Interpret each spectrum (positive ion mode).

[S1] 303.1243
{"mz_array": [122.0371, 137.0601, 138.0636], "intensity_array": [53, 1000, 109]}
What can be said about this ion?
Likely formula C17H18O5 ([M+H]+, ion C17H19O5+). Retention 1.8 min.
Fragment ions: m/z 137.0601 C8H9O2+ (C9H10O3 lost)

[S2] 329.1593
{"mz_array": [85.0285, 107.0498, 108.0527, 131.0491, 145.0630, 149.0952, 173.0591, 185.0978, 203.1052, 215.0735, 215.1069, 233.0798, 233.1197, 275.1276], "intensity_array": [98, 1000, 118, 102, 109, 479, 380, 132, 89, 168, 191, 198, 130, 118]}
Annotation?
Ion formula C16H25O7+; adduct and structure open. Another ion of the same compound would help confirm this. Retention 2.4 min.
Fragment ions: m/z 85.0285 C4H5O2+; m/z 107.0498 C7H7O+; m/z 131.0491 C9H7O+ (C7H18O6 lost); m/z 149.0952 C10H13O+ (C6H12O6 lost); m/z 173.0591 C11H9O2+ (C5H16O5 lost); m/z 215.1069 C14H15O2+ (C2H10O5 lost); m/z 233.0798 C13H13O4+ (C3H12O3 lost); m/z 275.1276 C16H19O4+ (3 H2O lost)

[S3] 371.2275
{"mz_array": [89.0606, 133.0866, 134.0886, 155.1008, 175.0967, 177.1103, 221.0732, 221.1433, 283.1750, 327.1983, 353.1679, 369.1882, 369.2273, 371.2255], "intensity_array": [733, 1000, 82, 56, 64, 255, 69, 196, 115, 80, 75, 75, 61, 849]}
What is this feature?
Ion formula C16H35O9+; adduct and structure open. Retention 2.3 min.
Fragment ions: m/z 89.0606 C4H9O2+; m/z 133.0866 C6H13O3+; m/z 175.0967 C8H15O4+ (C8H20O5 lost); m/z 283.1750 C12H27O7+ (C4H8O2 lost); m/z 371.2255 C16H35O9+ precursor

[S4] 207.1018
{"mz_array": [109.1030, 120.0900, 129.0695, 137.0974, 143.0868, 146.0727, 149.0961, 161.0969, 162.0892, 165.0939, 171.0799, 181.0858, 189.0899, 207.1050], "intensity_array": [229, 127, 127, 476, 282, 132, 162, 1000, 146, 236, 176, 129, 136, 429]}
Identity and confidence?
Ion formula C12H15O3+; adduct and structure open. Retention 2.7 min.
Fragment ions: m/z 129.0695 C10H9+ (C2H6O3 lost); m/z 146.0727 C10H10O+•; m/z 149.0961 C10H13O+ (C2H2O2 lost); m/z 161.0969 C11H13O+ (CH2O2 lost); m/z 171.0799 C12H11O+ (2 H2O lost); m/z 181.0858 C10H13O3+ (C2H2 lost); m/z 189.0899 C12H13O2+ (H2O lost)

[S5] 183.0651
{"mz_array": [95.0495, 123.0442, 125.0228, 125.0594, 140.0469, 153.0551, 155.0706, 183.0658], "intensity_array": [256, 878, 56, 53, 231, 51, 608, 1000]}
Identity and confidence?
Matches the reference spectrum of Syringaldehyde. Formula C9H10O4, ion [M+H]+, structure COc1cc(C=O)cc(OC)c1O. Retention 2.4 min.
Fragment ions: m/z 95.0495 C6H7O+ (C3H4O3 lost); m/z 123.0442 C7H7O2+ (C2H4O2 lost); m/z 140.0469 C7H8O3+•; m/z 155.0706 C8H11O3+ (CO lost); m/z 183.0658 C9H11O4+ precursor
